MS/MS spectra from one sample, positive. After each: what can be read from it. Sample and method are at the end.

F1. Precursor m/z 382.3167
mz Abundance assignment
89.0598 100 C4H9O2+
133.0859 55 C6H13O3+
365.2900 31 C19H41O6+
85.1013 21 C6H13+
239.1490 20 C10H23O6+
177.1122 11 C8H17O4+
215.2008 8
151.0966 5 C6H15O4+
What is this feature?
Ion C19H44NO6+, likely [M+NH4]+ of C19H40O6; structure open. Confidence 1.00. tR 602 s.
Ranked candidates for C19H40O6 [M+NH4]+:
  3,6,9,12,15-Pentaoxatetracosan-1-ol, CCCCCCCCCOCCOCCOCCOCCOCCO, p=30%
  CC(C)CCCCCCOCCOCCOCCOCCOCCO, p=5%
  CCCCCC(C)CCOCCOCCOCCOCCOCCO, p=3%
  not listed, p=62%

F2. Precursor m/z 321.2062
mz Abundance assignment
233.1536 100 C15H21O2+
321.2060 96 precursor
219.1380 69 C14H19O2+
303.1953 50 C19H27O3+
303.2318 48
217.1587 46 C15H21O+
109.1012 43 C8H13+
109.0648 43 C7H9O+
95.0855 41 C7H11+
191.1429 37 C13H19O+
81.0700 33 C6H9+
121.1011 33
135.0803 30 C9H11O+
107.0855 30 C8H11+
133.1010 26 C10H13+
93.0699 25 C7H9+
179.0704 25 C10H11O3+
119.0855 24 C9H11+
147.1167 22 C11H15+
205.1223 21 C13H17O2+
123.0804 21 C8H11O+
97.0284 19 C5H5O2+
Best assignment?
Composition C19H29O4+; not identified further. Confidence 0.99. tR 598 s.

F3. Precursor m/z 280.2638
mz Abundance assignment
95.0855 100 C7H11+
81.0700 88 C6H9+
109.1012 64 C8H13+
245.2264 54 C18H29+
263.2369 50 C18H31O+
83.0856 46 C6H11+
133.1011 37 C10H13+
97.1012 36 C7H13+
280.2632 33 precursor
123.1167 31 C9H15+
121.1011 29
147.1168 26 C11H15+
119.0855 24 C9H11+
93.0699 23 C7H9+
107.0855 23 C8H11+
161.1325 22
135.1167 20 C10H15+
149.1324 18 C11H17+
105.0699 17 C8H9+
100.0756 16 C5H10NO+
114.0913 16 C6H12NO+
163.1481 16 C12H19+
What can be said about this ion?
Composition C18H34NO+; not identified further. Class: Fatty Acyls. Confidence 0.99. tR 609 s.

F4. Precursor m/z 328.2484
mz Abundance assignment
86.0965 100 C5H12N+
132.1019 59 C6H14NO2+
282.2427 49 C17H32NO2+
95.0855 34 C7H11+
81.0700 30 C6H9+
137.1324 24 C10H17+
155.1430 17
328.2483 14 precursor
310.2377 9 C18H32NO3+
264.2321 4 C17H30NO+
Best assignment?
Level 3: related to the [M+H]+ ion of 3-hydroxydecanoyl leucine, CCCCCCCC(O)CC(=O)NC(CC(C)C)C(=O)O, with +C2H2 (+26.0157 Da). Formula C18H33NO4, [M+H]+. Suggests C2H2 more (two carbons and a double bond). The link is tentative. tR 598 s.

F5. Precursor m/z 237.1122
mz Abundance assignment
209.1172 100 C12H17O3+
237.1120 73 precursor
181.0495 72 C9H9O4+
153.0547 45 C8H9O3+
111.0441 34 C6H7O2+
163.1481 25
191.1066 23 C12H15O2+
195.1014 16 C11H15O3+
107.0856 15 C8H11+
111.0805 15 C7H11O+
121.1011 15
181.1223 14 C11H17O2+
219.1017 14 C13H15O3+
95.0855 14 C7H11+
125.0596 13 C7H9O2+
109.1012 13 C8H13+
93.0699 12 C7H9+
163.1118 11 C11H15O+
161.1326 11
81.0700 11 C6H9+
163.0392 11 C9H7O3+
219.1743 10
What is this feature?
Composition C13H17O4+; not identified further. Confidence 0.99. tR 606 s.

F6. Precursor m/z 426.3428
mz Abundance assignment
89.0598 100 C4H9O2+
133.0859 54 C6H13O3+
409.3160 22 C21H45O7+
85.1013 20 C6H13+
177.1122 17 C8H17O4+
283.1752 16 C12H27O7+
215.2007 9 C13H27O2+
259.2268 4
What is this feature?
Ion C21H48NO7+, likely [M+NH4]+ of C21H44O7; structure open. Confidence 0.99. tR 602 s.
Ranked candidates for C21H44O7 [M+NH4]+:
  CCCCCCCCCOCCOCCOCCOCCOCCOCCO, p=49%
  not listed, p=51%

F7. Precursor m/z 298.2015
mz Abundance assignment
83.0857 100 C6H11+
298.2040 48 precursor
181.0859 44 C10H13O3+
95.0492 35 C6H7O+
165.1275 29 C11H17O+
99.0441 24 C5H7O2+
135.0805 22 C9H11O+
107.0856 21 C8H11+
86.0965 19
109.0649 18 C7H9O+
93.0699 16 C7H9+
95.0856 14 C7H11+
119.0856 14 C9H11+
101.0962 14 C6H13O+
147.1169 13 C11H15+
81.0701 12 C6H9+
133.1013 12 C10H13+
163.0754 12 C10H11O2+
105.0700 11 C8H9+
85.0649 10 C5H9O+
121.1012 10
161.1325 9 C12H17+
Annotation?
Composition C16H28NO4+; not identified further. Confidence 1.00. tR 591 s.

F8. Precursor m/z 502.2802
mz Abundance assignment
485.2534 100 C28H37O7+
457.2585 65 C27H37O6+
397.2375 19 C25H33O4+
439.2474 5 C27H35O5+
425.2325 5 C26H33O5+
121.1013 4
Identity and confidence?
Ion C28H40NO7+, likely [M+NH4]+ of C28H36O7; structure open. Confidence 0.95. tR 588 s.

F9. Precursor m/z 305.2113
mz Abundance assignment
109.1012 100 C8H13+
95.0855 98 C7H11+
305.2110 97 precursor
121.1012 96
107.0855 84 C8H11+
81.0700 84 C6H9+
123.1167 71 C9H15+
119.0856 67 C9H11+
93.0699 65 C7H9+
287.2007 64 C19H27O2+
105.0699 62 C8H9+
145.1012 61 C11H13+
147.1168 60 C11H15+
161.1326 58 C12H17+
85.0649 58 C5H9O+
133.1012 56 C10H13+
99.0441 55 C5H7O2+
159.1168 54 C12H15+
259.2057 48 C18H27O+
109.0648 47 C7H9O+
135.1167 45 C10H15+
163.1117 42 C11H15O+
What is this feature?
Composition C19H29O3+; not identified further. Confidence 1.00. tR 601 s.

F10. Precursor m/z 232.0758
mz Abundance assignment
232.0758 100 precursor
105.0335 28 C7H5O+
204.0808 27 C15H10N+
177.0699 6 C14H9+
203.0729 6 C15H9N+•
222.0915 5
195.0804 2
176.0621 2
95.0491 2
205.0775 1
What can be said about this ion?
Composition C16H10NO+; not identified further. Class: Benzene and substituted derivatives. Confidence 1.00. tR 589 s.

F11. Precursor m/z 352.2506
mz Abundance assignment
334.2412 100 C17H36NO3S+
124.0063 64 C2H6NO3S+
352.2523 28 precursor
95.0855 17 C7H11+
81.0700 15 C6H9+
109.1012 15 C8H13+
165.1274 12 C11H17O+
252.2686 12 C17H34N+
317.2108 10
335.2210 8
166.1308 8
105.9957 8 C2H4NO2S+
83.0857 7 C6H11+
123.1168 7 C9H15+
107.0856 6 C8H11+
133.1011 6 C10H13+
121.1012 5
299.2003 5
97.1012 5 C7H13+
119.0855 5 C9H11+
167.1336 5
93.0699 5 C7H9+
Best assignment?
Ion C17H38NO4S+, likely [M+H]+ of C17H37NO4S; structure open. Confidence 0.94. tR 588 s.

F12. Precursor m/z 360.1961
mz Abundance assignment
232.0758 100 C16H10NO+
105.0336 14 C7H5O+
95.0856 13 C7H11+
109.0649 12 C7H9O+
109.1012 12 C8H13+
93.0700 12 C7H9+
250.0863 11 C16H12NO2+
81.0700 11 C6H9+
121.1012 10
133.1012 9 C10H13+
119.0854 8 C9H11+
107.0855 8 C8H11+
145.1013 8 C11H13+
204.0809 7 C15H10N+
131.0858 7 C10H11+
105.0699 7 C8H9+
95.0493 6 C6H7O+
135.0806 6 C9H11O+
147.1168 6 C11H15+
135.1169 6 C10H15+
99.0439 6 C5H7O2+
85.0649 6 C5H9O+
What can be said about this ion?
Composition C24H26NO2+; not identified further. Confidence 0.99. tR 613 s.

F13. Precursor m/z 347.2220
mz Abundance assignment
109.1012 100 C8H13+
347.2214 29 precursor
269.1902 24 C19H25O+
95.0855 23 C7H11+
119.0856 20 C9H11+
121.1012 20
81.0701 19 C6H9+
107.0856 19 C8H11+
93.0700 18 C7H9+
127.1118 18 C8H15O+
329.2118 17 C21H29O3+
105.0699 17 C8H9+
147.1169 16 C11H15+
133.1012 15 C10H13+
145.1012 13 C11H13+
159.1168 13 C12H15+
255.1745 13 C18H23O+
123.1169 13 C9H15+
315.1960 11 C20H27O3+
123.0804 11 C8H11O+
85.0649 11 C5H9O+
131.0855 11 C10H11+
Identity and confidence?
Composition C21H31O4+; not identified further. Confidence 1.00. tR 612 s.

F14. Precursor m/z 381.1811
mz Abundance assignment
232.0758 100 C16H10NO+
250.0863 19 C16H12NO2+
115.0754 14 C6H11O2+
105.0335 8 C7H5O+
204.0808 5 C15H10N+
Best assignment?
Ion C22H25N2O4+, likely [M+NH4]+ of C22H21NO4; structure open. Class: Benzene and substituted derivatives. Confidence 0.99. tR 590 s.
Ranked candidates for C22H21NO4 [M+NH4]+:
  CCC(COC(=O)C(C#N)=C(c1ccccc1)c1ccccc1)CC(=O)O, p=35%
  N#CC(C(=O)OCCCCCC(=O)O)=C(c1ccccc1)c1ccccc1 (in silico), p=13%
  not listed, p=52%

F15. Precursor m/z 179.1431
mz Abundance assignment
179.1431 100 precursor
121.1012 43
161.1326 35 C12H17+
109.1013 31 C8H13+
109.0649 13 C7H9O+
119.0856 13 C9H11+
107.0856 12 C8H11+
95.0856 12 C7H11+
95.0492 10 C6H7O+
123.0804 10 C8H11O+
105.0699 9 C8H9+
85.0649 9 C5H9O+
133.1012 6 C10H13+
93.0700 6 C7H9+
137.0962 5 C9H13O+
81.0701 4 C6H9+
135.1168 4 C10H15+
137.1324 4 C10H17+
151.1120 3 C10H15O+
91.0543 2 C7H7+
83.0857 2 C6H11+
161.0965 2
Annotation?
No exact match. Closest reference: 10-Hydroxydecanoic acid, O=C(O)CCCCCCCCCO ([M+H-2H2O]+ 153.1274), shifted by +26.0157 (+C2H2). Ion formula C12H19O+. Suggests C2H2 more (two carbons and a double bond). Treat the relationship as a lead only. tR 601 s.

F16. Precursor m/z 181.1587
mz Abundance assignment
181.1586 100 precursor
97.0648 13 C6H9O+
111.0804 11 C7H11O+
125.0961 10 C8H13O+
93.0699 7 C7H9+
107.0855 6 C8H11+
81.0700 5 C6H9+
83.0493 4 C5H7O+
121.1012 3
95.0855 3 C7H11+
163.1117 2
79.0544 2 C6H7+
97.1012 2 C7H13+
83.0856 2 C6H11+
125.0598 2
135.1168 2 C10H15+
95.0491 1 C6H7O+
99.0804 1 C6H11O+
137.1325 1 C10H17+
163.1482 1 C12H19+
109.1012 1 C8H13+
123.1167 1 C9H15+
Best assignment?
Composition C12H21O+; not identified further. Confidence 1.00. tR 608 s.

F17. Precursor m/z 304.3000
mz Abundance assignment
304.3000 100 precursor
91.0543 44 C7H7+
212.2373 26 C14H30N+
What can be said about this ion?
Composition C21H38N+; not identified further. Class: Benzene and substituted derivatives. Confidence 1.00. tR 605 s.

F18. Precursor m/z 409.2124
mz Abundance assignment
232.0757 100 C16H10NO+
143.1066 25 C8H15O2+
125.0960 25 C8H13O+
97.1012 14 C7H13+
105.0335 9 C7H5O+
204.0807 5 C15H10N+
Which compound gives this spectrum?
Ion C24H29N2O4+, likely [M+NH4]+ of C24H25NO4; structure open. Class: Benzene and substituted derivatives. Confidence 0.95. tR 605 s.

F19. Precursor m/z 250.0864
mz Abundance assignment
232.0758 100 C16H10NO+
250.0865 26 precursor
105.0335 25 C7H5O+
204.0809 22 C15H10N+
222.0915 5 C15H12NO+
Annotation?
Composition C16H12NO2+; not identified further. Confidence 1.00. May be an in-source fragment of F14. tR 589 s.

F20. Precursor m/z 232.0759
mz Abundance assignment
232.0757 100 precursor
105.0335 46 C7H5O+
204.0808 43 C15H10N+
177.0698 10 C14H9+
203.0728 10 C15H9N+•
222.0914 8
195.0804 3
176.0620 3
95.0491 2
205.0771 2
What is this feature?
Composition C16H10NO+; not identified further. Class: Benzene and substituted derivatives. Confidence 1.00. tR 611 s.

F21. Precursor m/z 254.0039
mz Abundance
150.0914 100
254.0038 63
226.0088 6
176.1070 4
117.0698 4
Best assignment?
Unassigned. tR 612 s.

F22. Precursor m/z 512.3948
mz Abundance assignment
141.0910 100 C8H13O2+
165.0910 29 C10H13O2+
99.0805 23 C6H11O+
81.0700 21 C6H9+
277.2164 19 C18H29O2+
107.0856 18 C8H11+
441.3369 18 C29H45O3+
153.0910 16 C9H13O2+
179.1067 15 C11H15O2+
85.0649 15 C5H9O+
109.1012 13 C8H13+
95.0855 13 C7H11+
133.1011 12 C10H13+
93.0700 12 C7H9+
145.1011 12 C11H13+
123.0805 12 C8H11O+
413.3416 12 C28H45O2+
147.1168 12 C11H15+
121.1012 12
125.0961 12 C8H13O+
423.3260 11 C29H43O2+
83.0857 11 C6H11+
Best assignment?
Composition C29H54NO6+; not identified further. Confidence 0.97. tR 613 s.

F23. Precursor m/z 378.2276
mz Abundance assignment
120.0808 100
95.0855 42 C7H11+
107.0855 41 C8H11+
166.0860 33 C9H12NO2+
378.2326 32
93.0699 31 C7H9+
81.0700 30 C6H9+
119.0855 30 C9H11+
133.1011 28 C10H13+
109.1012 28 C8H13+
109.0648 27 C7H9O+
145.1012 27 C11H13+
105.0697 26 C8H9+
332.2226 25 C20H30NO3+
121.1011 25
329.1749 22 C20H25O4+
159.1168 22 C12H15+
361.1996 21
95.0493 21 C6H7O+
135.0802 20 C9H11O+
343.2276 20
165.1272 20 C11H17O+
Which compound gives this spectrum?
Composition C21H32NO5+; not identified further. Confidence 1.00. tR 587 s.

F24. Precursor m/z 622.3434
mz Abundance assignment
83.0493 100 C5H7O+
101.0598 43 C5H9O2+
183.1016 19 C10H15O3+
169.0860 14 C9H13O3+
201.1120 7 C10H17O4+
187.0966 5 C9H15O4+
287.1492 4 C14H23O6+
What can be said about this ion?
Ion C29H52NO13+, likely [M+NH4]+ of C29H48O13; structure open. Class: Carboxylic acids and derivatives. Confidence 0.98. tR 596 s.

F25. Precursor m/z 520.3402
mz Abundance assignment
184.0734 100 C5H15NO4P+
104.1070 51 C5H14NO+
236.1495 28
95.0857 20 C7H11+
109.1012 19 C8H13+
107.0856 19 C8H11+
119.0856 18 C9H11+
93.0701 17 C7H9+
133.1012 17 C10H13+
86.0966 15 C5H12N+
105.0700 15 C8H9+
145.1013 15 C11H13+
121.1012 15
81.0701 14 C6H9+
159.1169 13 C12H15+
95.0491 13 C6H7O+
109.0649 12 C7H9O+
149.0962 11 C10H13O+
147.1168 11 C11H15+
85.0649 11 C5H9O+
173.1323 11 C13H17+
123.0806 10 C8H11O+
What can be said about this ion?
Fragments are those of a lysophosphatidylcholine. Mass fits LPC 18:2, C26H50NO7P, as [M+H]+. tR 604 s.

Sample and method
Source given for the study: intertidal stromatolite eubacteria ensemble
Mass spectrometer: Q Exactive
This injection: setting: stromatolite barrage pool; site: S10; method: C18 reverse phase, positive ESI, Q Exactive; material: pool water (dissolved organic matter)
Project: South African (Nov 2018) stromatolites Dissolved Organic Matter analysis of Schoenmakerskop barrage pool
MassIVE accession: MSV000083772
